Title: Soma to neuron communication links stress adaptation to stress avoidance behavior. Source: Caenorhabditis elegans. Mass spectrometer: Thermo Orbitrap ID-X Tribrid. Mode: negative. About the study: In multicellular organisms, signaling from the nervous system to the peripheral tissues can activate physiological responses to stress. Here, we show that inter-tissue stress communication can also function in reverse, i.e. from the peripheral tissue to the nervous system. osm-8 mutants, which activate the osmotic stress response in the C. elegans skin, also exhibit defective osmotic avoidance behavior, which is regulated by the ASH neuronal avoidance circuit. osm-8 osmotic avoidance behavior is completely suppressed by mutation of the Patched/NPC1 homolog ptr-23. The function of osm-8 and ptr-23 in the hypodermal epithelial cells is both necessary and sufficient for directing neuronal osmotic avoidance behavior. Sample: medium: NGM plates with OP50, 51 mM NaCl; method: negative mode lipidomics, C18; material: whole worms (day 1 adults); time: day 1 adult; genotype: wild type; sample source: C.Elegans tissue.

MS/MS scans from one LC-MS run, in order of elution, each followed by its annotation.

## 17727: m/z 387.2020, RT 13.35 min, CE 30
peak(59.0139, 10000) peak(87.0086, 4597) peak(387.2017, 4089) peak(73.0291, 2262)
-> Composition C19H31O8-; not identified further.
Fragment ions: 59.0139 C2H3O2-; 73.0291 C3H5O2-; 87.0086 C3H3O3-; 387.2017 C19H31O8- precursor

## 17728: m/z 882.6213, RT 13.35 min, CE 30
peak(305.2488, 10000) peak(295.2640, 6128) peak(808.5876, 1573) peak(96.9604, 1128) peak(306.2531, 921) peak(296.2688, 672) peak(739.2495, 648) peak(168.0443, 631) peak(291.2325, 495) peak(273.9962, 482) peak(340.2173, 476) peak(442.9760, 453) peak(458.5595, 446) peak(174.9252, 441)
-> Head-group and chain ions give phosphatidylcholine: PC 19:1_20:3, C47H86NO8P, [M+CH3COO]-. Double-bond positions are not determined.
Fragment ions: 273.9962 C5H9NO10P-; 291.2325 C19H31O2-; 295.2640 C19H35O2-; 305.2488 C20H33O2-; 808.5876 C46H83NO8P- loss of C3H6O2

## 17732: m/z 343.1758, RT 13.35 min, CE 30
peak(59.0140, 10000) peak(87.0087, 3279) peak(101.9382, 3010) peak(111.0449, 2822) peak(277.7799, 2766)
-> Composition C17H27O7-; not identified further.
Fragment ions: 59.0140 C2H3O2-; 87.0087 C3H3O3-; 111.0449 C6H7O2-

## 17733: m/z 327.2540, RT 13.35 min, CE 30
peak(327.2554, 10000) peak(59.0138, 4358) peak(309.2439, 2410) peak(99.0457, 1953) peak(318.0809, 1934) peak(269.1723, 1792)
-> Composition C19H35O4-; not identified further.
Fragment ions: 59.0138 C2H3O2-; 99.0457 C5H7O2-; 309.2439 C19H33O3- loss of H2O; 327.2554 C19H35O4- precursor

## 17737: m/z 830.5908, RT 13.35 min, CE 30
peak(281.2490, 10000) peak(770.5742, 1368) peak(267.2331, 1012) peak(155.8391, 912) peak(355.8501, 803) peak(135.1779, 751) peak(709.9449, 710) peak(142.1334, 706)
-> Fragments are those of a phosphatidylcholine. Mass fits PC 18:1_18:1, C44H84NO8P, as [M+HCOO]-. Chain lengths come from the fragments; sn-positions and double-bond positions are open.
Fragment ions: 267.2331 C17H31O2-; 281.2490 C18H33O2-

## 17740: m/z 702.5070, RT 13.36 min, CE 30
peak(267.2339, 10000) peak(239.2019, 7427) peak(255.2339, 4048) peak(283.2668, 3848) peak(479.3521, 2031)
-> C38H73NO8P-; most likely C38H74NO8P as [M-H]-. No structure assigned. Class: Glycerophospholipids.
Fragment ions: 239.2019 C15H27O2-; 255.2339 C16H31O2-; 267.2339 C17H31O2-; 479.3521 C25H52O6P-

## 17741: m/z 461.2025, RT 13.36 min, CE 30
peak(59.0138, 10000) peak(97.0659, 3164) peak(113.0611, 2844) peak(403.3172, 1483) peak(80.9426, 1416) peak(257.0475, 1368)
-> Composition C21H33O11-; not identified further.
Fragment ions: 59.0138 C2H3O2-; 97.0659 C6H9O-; 113.0611 C6H9O2-

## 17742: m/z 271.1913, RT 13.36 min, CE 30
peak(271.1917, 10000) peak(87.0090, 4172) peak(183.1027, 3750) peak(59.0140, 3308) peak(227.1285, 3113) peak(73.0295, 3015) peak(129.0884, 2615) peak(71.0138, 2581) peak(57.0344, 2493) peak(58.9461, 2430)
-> Composition C15H27O4-; not identified further.
Fragment ions: 57.0344 C3H5O-; 59.0140 C2H3O2-; 71.0138 C3H3O2-; 73.0295 C3H5O2- loss of C12H22O2; 87.0090 C3H3O3- loss of C12H24O; 183.1027 C10H15O3- loss of C5H12O; 227.1285 C12H19O4- loss of C3H8; 271.1917 C15H27O4- precursor

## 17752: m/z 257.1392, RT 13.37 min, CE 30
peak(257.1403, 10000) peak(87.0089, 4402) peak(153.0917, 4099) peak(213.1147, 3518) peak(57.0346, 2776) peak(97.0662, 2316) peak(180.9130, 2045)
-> Composition C13H21O5-; not identified further.
Fragment ions: 57.0346 C3H5O-; 87.0089 C3H3O3- loss of C10H18O2; 97.0662 C6H9O- loss of C7H12O4; 153.0917 C9H13O2- loss of C4H8O3; 257.1403 C13H21O5- precursor

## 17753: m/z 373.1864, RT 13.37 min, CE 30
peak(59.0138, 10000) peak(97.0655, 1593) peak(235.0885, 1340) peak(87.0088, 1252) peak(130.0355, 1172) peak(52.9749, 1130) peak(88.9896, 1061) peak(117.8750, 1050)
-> Composition C18H29O8-; not identified further.
Fragment ions: 59.0138 C2H3O2-; 87.0088 C3H3O3-; 97.0655 C6H9O-

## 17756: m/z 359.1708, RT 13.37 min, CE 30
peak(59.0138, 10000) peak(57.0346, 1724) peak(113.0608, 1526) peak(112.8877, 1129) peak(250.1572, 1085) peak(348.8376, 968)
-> Composition C17H27O8-; not identified further.
Fragment ions: 57.0346 C3H5O-; 59.0138 C2H3O2-; 113.0608 C6H9O2-; 250.1572 C15H22O3-•

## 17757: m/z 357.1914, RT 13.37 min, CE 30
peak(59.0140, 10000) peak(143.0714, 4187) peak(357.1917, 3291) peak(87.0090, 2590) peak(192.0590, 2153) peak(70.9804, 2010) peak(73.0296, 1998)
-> Composition C18H29O7-; not identified further.
Fragment ions: 59.0140 C2H3O2-; 73.0296 C3H5O2-; 87.0090 C3H3O3-; 143.0714 C7H11O3-; 192.0590 C14H8O-•; 357.1917 C18H29O7- precursor

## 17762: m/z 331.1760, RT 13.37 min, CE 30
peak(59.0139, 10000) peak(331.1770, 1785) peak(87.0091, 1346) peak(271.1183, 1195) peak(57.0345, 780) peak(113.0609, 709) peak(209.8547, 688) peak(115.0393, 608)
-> Composition C16H27O7-; not identified further.
Fragment ions: 57.0345 C3H5O-; 59.0139 C2H3O2-; 87.0091 C3H3O3-; 113.0609 C6H9O2-; 115.0393 C5H7O3-; 271.1183 C13H19O6- loss of C3H8O; 331.1770 C16H27O7- precursor

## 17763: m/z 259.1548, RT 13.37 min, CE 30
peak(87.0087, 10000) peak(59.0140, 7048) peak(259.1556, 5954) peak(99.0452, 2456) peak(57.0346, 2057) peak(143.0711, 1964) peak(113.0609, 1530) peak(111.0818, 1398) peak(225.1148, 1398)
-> Composition C13H23O5-; not identified further.
Fragment ions: 57.0346 C3H5O-; 59.0140 C2H3O2-; 87.0087 C3H3O3- loss of C10H20O2; 99.0452 C5H7O2- loss of C8H16O3; 111.0818 C7H11O- loss of C6H12O4; 113.0609 C6H9O2- loss of C7H14O3; 143.0711 C7H11O3- loss of C6H12O2; 259.1556 C13H23O5- precursor

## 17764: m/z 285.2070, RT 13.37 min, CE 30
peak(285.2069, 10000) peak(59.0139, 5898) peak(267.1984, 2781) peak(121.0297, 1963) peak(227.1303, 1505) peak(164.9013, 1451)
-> Composition C16H29O4-; not identified further.
Fragment ions: 59.0139 C2H3O2-; 121.0297 C7H5O2- loss of C9H24O2; 285.2069 C16H29O4- precursor

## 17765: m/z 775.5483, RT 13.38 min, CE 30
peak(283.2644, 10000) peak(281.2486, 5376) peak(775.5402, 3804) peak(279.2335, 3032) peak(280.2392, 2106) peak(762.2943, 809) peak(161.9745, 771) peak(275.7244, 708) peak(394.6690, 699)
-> C42H80O10P-; most likely C42H81O10P as [M-H]-. No structure assigned. Class: Glycerophospholipids.
Fragment ions: 279.2335 C18H31O2-; 281.2486 C18H33O2-; 283.2644 C18H35O2-; 775.5402 C42H80O10P- precursor

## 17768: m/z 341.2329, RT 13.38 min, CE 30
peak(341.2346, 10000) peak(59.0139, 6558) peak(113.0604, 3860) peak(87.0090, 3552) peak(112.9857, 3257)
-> Composition C19H33O5-; not identified further.
Fragment ions: 59.0139 C2H3O2-; 87.0090 C3H3O3-; 113.0604 C6H9O2-; 341.2346 C19H33O5- precursor

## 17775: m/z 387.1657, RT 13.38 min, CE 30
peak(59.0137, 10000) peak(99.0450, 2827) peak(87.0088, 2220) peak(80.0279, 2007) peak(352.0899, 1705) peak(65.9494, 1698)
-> Composition C18H27O9-; not identified further.
Fragment ions: 59.0137 C2H3O2-; 87.0088 C3H3O3-; 99.0450 C5H7O2-

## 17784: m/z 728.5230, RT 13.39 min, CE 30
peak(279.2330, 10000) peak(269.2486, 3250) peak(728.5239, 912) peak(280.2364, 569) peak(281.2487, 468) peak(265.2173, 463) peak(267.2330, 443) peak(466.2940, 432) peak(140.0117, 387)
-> [M-H]- of PE 17:0_18:2, C40H76NO8P (rule-based lipid annotation).
Fragment ions: 265.2173 C17H29O2-; 267.2330 C17H31O2-; 269.2486 C17H33O2-; 279.2330 C18H31O2-; 281.2487 C18H33O2-; 466.2940 C22H45NO7P-; 728.5239 C40H75NO8P- precursor

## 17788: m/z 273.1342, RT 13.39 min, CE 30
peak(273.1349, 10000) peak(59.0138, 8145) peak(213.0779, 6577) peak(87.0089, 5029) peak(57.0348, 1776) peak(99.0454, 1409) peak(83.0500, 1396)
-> Composition C13H21O6-; not identified further.
Fragment ions: 57.0348 C3H5O-; 59.0138 C2H3O2-; 83.0500 C5H7O- loss of C8H14O5; 87.0089 C3H3O3- loss of C10H18O3; 99.0454 C5H7O2- loss of C8H14O4; 273.1349 C13H21O6- precursor

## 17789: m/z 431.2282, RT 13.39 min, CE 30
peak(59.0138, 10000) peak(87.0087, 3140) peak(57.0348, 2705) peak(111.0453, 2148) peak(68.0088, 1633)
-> Composition C21H35O9-; not identified further.
Fragment ions: 57.0348 C3H5O-; 59.0138 C2H3O2-; 87.0087 C3H3O3-; 111.0453 C6H7O2-

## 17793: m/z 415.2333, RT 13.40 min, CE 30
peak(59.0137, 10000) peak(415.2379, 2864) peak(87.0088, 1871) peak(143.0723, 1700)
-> Composition C21H35O8-; not identified further.
Fragment ions: 59.0137 C2H3O2-; 87.0088 C3H3O3-; 143.0723 C7H11O3-; 415.2379 C21H35O8- precursor

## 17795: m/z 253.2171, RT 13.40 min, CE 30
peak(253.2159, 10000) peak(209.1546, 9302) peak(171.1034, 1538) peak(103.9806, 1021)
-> Composition C16H29O2-; not identified further. Possibly formed in the source.
Fragment ions: 209.1546 C13H21O2- loss of C3H8; 253.2159 C16H29O2- precursor

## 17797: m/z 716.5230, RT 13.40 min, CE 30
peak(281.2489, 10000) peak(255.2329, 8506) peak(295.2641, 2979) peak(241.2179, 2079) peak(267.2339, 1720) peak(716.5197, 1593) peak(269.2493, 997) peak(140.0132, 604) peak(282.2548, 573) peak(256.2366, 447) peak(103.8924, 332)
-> phosphatidylethanolamine; PE 16:0_18:1; C39H76NO8P; [M-H]-.
Fragment ions: 241.2179 C15H29O2-; 255.2329 C16H31O2-; 267.2339 C17H31O2-; 269.2493 C17H33O2-; 281.2489 C18H33O2-; 295.2641 C19H35O2-; 716.5197 C39H75NO8P- precursor

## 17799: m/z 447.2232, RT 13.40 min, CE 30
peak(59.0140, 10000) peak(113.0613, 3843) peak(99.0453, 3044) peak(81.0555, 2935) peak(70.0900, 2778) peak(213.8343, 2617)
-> Composition C21H35O10-; not identified further.
Fragment ions: 59.0140 C2H3O2-; 99.0453 C5H7O2-; 113.0613 C6H9O2-

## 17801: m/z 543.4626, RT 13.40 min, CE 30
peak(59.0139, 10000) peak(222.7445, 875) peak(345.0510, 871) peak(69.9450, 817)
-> Composition C32H63O6-; not identified further.
Fragment ions: 59.0139 C2H3O2-

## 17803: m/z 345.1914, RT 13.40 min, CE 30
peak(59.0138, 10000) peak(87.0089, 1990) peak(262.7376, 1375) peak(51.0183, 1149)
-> Composition C17H29O7-; not identified further.
Fragment ions: 59.0138 C2H3O2-; 87.0089 C3H3O3-

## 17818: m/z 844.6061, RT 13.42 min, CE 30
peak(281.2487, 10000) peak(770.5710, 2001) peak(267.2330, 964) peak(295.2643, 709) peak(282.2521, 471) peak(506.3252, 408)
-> PC 18:1_18:1, C44H84NO8P, [M+CH3COO]-; phosphatidylcholine by its class-specific fragments.
Fragment ions: 267.2330 C17H31O2-; 281.2487 C18H33O2-; 295.2643 C19H35O2-; 506.3252 C25H49NO7P-; 770.5710 C43H81NO8P- loss of C3H6O2

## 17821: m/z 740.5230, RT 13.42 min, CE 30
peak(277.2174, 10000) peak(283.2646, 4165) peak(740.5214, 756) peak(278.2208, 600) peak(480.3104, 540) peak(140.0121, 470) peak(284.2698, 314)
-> [M-H]- of PE 18:0_18:3, C41H76NO8P (rule-based lipid annotation).
Fragment ions: 140.0121 C2H7NO4P-; 277.2174 C18H29O2-; 283.2646 C18H35O2-; 480.3104 C23H47NO7P-; 740.5214 C41H75NO8P- precursor

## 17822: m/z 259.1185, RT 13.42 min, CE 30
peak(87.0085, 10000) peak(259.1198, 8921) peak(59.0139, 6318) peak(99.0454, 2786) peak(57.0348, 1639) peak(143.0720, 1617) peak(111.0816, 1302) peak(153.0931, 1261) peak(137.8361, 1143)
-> Composition C12H19O6-; not identified further.
Fragment ions: 57.0348 C3H5O-; 59.0139 C2H3O2-; 87.0085 C3H3O3- loss of C9H16O3; 99.0454 C5H7O2- loss of C7H12O4; 111.0816 C7H11O- loss of C5H8O5; 143.0720 C7H11O3- loss of C5H8O3; 153.0931 C9H13O2- loss of C3H6O4; 259.1198 C12H19O6- precursor

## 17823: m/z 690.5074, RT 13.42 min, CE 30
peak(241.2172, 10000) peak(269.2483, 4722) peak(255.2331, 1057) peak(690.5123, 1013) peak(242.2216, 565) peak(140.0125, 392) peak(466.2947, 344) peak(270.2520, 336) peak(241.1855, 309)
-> Lipid: PE 15:0_17:0 (C37H74NO8P, [M-H]-).
Fragment ions: 241.2172 C15H29O2-; 255.2331 C16H31O2-; 269.2483 C17H33O2-; 690.5123 C37H73NO8P- precursor

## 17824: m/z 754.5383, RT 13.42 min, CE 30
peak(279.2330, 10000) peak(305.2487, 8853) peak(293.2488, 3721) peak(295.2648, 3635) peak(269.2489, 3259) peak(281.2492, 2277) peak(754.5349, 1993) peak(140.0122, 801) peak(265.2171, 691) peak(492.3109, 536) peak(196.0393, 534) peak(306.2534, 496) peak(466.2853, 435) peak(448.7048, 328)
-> [M-H]- of PE 37:3, C42H78NO8P (rule-based lipid annotation). Only the total of carbons and double bonds is known.
Fragment ions: 140.0122 C2H7NO4P-; 265.2171 C17H29O2-; 269.2489 C17H33O2-; 279.2330 C18H31O2-; 281.2492 C18H33O2-; 293.2488 C19H33O2-; 295.2648 C19H35O2-; 305.2487 C20H33O2-; 492.3109 C24H47NO7P-; 754.5349 C42H77NO8P- precursor

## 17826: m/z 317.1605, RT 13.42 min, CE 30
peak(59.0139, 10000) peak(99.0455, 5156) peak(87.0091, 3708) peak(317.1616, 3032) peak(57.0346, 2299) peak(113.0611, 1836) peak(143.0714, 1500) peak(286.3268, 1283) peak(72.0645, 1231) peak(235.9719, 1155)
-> Composition C15H25O7-; not identified further.
Fragment ions: 57.0346 C3H5O-; 59.0139 C2H3O2-; 87.0091 C3H3O3-; 99.0455 C5H7O2-; 113.0611 C6H9O2-; 143.0714 C7H11O3- loss of C8H14O4; 317.1616 C15H25O7- precursor
